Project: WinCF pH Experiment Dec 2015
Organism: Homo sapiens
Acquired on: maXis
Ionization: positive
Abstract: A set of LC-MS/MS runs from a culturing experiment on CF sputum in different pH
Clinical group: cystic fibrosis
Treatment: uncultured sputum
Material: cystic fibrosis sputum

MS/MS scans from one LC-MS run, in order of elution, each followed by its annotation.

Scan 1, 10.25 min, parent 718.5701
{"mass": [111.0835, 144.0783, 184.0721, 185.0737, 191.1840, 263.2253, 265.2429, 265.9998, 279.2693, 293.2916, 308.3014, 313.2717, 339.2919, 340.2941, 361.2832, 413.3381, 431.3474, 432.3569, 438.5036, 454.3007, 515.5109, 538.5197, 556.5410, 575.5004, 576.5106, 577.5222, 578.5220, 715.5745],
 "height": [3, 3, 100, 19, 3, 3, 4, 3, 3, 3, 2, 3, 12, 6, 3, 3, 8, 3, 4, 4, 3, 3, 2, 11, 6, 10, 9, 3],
 "assignment": ["", "", "", "", "", "", "", "", "", "", "", "", "C24H37N+•", "", "", "", "", "", "", "", "", "", "", "C37H67O4+", "C33H71NO4P+", "", "C33H73NO4P+", ""]}
Call: ether phosphatidylcholine; PC O-32:1; C40H80NO7P; [M+H]+.

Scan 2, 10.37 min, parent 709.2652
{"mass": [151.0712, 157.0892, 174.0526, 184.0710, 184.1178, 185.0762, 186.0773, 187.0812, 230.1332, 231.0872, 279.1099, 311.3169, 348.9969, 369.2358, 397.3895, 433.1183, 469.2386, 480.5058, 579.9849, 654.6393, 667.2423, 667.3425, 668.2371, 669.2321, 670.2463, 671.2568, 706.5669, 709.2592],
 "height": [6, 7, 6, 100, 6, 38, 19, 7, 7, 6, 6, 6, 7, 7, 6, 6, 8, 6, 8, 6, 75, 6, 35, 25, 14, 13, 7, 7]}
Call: Unknown.

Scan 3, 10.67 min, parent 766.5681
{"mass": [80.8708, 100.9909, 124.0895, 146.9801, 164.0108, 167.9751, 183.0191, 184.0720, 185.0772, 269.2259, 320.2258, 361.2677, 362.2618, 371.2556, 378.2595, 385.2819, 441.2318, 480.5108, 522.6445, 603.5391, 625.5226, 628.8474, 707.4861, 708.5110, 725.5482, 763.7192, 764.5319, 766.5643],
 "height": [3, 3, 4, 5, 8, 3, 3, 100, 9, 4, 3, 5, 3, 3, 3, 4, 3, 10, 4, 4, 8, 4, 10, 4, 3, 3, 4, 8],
 "assignment": ["", "", "", "", "C4H7NO4P+", "", "", "", "", "", "", "", "", "", "", "", "", "C32H66NO+", "", "", "", "", "", "", "", "", "", "C44H81NO7P+ precursor"]}
Call: Composition C44H81NO7P+; not identified further.

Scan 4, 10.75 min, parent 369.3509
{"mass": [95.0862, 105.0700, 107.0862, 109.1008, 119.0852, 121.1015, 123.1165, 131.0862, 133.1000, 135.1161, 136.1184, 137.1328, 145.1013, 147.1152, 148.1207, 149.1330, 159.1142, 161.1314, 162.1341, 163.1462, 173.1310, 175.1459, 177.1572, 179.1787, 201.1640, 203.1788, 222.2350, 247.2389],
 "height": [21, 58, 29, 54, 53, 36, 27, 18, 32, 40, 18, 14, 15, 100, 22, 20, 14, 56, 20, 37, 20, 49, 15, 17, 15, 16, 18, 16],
 "assignment": ["C7H11+", "C8H9+", "C8H11+", "C8H13+", "C9H11+", "C9H13+", "C9H15+", "", "C10H13+", "C10H15+", "", "C10H17+", "C11H13+", "C11H15+", "", "C11H17+", "", "C12H17+", "", "", "C13H17+", "", "", "C13H23+", "C15H21+", "C15H23+", "", ""]}
Call: Composition C27H45+; not identified further. Class: Steroids and steroid derivatives.

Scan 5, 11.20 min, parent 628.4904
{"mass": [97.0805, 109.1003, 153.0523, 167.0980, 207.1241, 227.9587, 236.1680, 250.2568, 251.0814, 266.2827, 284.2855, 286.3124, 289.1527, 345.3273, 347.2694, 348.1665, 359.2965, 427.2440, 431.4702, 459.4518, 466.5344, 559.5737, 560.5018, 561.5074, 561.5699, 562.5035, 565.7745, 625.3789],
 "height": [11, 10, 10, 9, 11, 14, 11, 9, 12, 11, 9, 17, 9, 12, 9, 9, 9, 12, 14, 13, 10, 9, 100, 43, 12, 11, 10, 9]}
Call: Not annotated.

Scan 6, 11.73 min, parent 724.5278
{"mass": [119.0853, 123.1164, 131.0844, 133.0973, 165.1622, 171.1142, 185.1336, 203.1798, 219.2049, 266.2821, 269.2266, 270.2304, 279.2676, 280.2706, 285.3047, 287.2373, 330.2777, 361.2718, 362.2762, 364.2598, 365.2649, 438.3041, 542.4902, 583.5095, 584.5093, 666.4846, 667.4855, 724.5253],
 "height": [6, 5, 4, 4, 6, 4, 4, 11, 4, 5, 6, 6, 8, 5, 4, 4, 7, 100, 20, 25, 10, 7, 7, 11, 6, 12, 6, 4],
 "assignment": ["C9H11+", "C9H15+", "C10H11+", "", "C12H21+", "", "", "C15H23+", "", "C18H36N+", "C20H29+", "", "C19H35O+", "", "", "C20H31O+", "C22H36NO+", "C23H37O3+", "", "", "", "", "C36H64NO2+", "C39H67O3+", "", "C38H69NO6P+ (loss of C3H6O)", "", "C41H75NO7P+ precursor"]}
Call: Likely formula C41H74NO7P ([M+H]+, ion C41H75NO7P+).

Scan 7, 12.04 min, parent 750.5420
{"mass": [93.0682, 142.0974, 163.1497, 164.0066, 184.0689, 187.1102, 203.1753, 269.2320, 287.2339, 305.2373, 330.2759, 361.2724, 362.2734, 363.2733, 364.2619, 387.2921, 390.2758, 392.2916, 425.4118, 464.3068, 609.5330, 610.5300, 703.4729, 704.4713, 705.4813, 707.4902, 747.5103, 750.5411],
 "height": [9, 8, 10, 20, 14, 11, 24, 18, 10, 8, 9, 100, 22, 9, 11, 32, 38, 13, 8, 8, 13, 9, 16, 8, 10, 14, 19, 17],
 "assignment": ["", "", "", "", "", "C13H15O+", "", "", "C20H31O+", "", "", "C23H37O3+", "", "", "", "C28H37N+•", "", "", "C31H53+", "", "C38H74O3P+", "C37H73NO3P+", "", "", "C41H70O7P+ (loss of C2H7N)", "C40H70NO7P+•", "", "C43H77NO7P+ precursor"]}
Call: Composition C43H77NO7P+; not identified further.
